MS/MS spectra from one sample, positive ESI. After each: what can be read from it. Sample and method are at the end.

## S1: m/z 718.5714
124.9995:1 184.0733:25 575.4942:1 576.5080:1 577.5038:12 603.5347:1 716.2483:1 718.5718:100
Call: [M+H]+ of PC O-32:1, C40H80NO7P (rule-based lipid annotation). Only the total of carbons and double bonds is known. It comes off at 6.3 min.
Fragment ions: m/z 184.0733 C5H15NO4P+; m/z 576.5080 C33H71NO4P+ (loss of C7H10O3); m/z 718.5718 C40H81NO7P+ (precursor)

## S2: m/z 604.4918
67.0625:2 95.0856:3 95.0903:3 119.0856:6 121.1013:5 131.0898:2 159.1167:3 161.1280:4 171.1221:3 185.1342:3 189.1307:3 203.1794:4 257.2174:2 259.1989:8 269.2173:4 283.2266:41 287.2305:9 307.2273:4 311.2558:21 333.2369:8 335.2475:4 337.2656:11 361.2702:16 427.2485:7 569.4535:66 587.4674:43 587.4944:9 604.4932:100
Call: diacylglycerol; DG 34:5; C37H62O5; [M+NH4]+. It comes off at 6.4 min.
Fragment ions: m/z 95.0856 C7H11+; m/z 119.0856 C9H11+; m/z 121.1013 C9H13+; m/z 159.1167 C12H15+; m/z 203.1794 C15H23+; m/z 283.2266 C17H31O3+; m/z 307.2273 C19H31O3+; m/z 311.2558 C19H35O3+; m/z 569.4535 C37H61O4+ (loss of H2O + NH3); m/z 587.4674 C37H63O5+ (loss of NH3); m/z 604.4932 C37H66NO5+ (precursor)

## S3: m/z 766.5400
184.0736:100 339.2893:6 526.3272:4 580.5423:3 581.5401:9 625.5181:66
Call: Composition C43H77NO8P+; not identified further. Likely class: Glycerophospholipids. It comes off at 6.4 min.
Fragment ions: m/z 184.0736 C5H15NO4P+; m/z 339.2893 C21H39O3+; m/z 625.5181 C41H69O4+ (loss of C2H8NO4P)

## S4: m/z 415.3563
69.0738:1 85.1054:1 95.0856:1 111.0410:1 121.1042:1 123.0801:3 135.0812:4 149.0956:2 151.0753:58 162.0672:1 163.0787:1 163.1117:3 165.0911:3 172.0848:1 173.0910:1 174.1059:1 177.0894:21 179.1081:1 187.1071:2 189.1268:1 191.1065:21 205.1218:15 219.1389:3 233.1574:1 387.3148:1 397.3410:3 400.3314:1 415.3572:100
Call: Composition C28H47O2+; not identified further. It comes off at 6.4 min.
Ranked candidates for C28H46O2 [M+H]+: 9% CC(C)=CCCC(C)CCCC(C)CCCC1(C)CCc2cc(O)c(C)c(C)c2O1; 7% CC(C)=CCCC(C)CCCC(C)CCCC1(C)CCc2c(C)c(O)cc(C)c2O1; 84% other
Fragment ions: m/z 123.0801 C8H11O+; m/z 135.0812 C9H11O+; m/z 149.0956 C10H13O+; m/z 151.0753 C9H11O2+; m/z 163.1117 C11H15O+; m/z 165.0911 C10H13O2+; m/z 191.1065 C12H15O2+; m/z 205.1218 C13H17O2+; m/z 219.1389 C14H19O2+ (loss of C14H28); m/z 415.3572 C28H47O2+ (precursor)

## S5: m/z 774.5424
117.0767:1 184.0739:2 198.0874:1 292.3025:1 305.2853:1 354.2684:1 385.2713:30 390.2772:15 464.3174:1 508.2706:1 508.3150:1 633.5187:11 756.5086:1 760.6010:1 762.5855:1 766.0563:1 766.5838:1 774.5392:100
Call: Composition C45H77NO7P+; not identified further. Likely class: Glycerophospholipids. It comes off at 6.5 min.
Fragment ions: m/z 184.0739 C5H15NO4P+; m/z 198.0874 C6H17NO4P+; m/z 774.5392 C45H77NO7P+ (precursor)

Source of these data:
Source: Homo sapiens
Time: 7 days
Method: positive ion mode
Material: white adipose tissue
Dose: 1 uM
Dataset: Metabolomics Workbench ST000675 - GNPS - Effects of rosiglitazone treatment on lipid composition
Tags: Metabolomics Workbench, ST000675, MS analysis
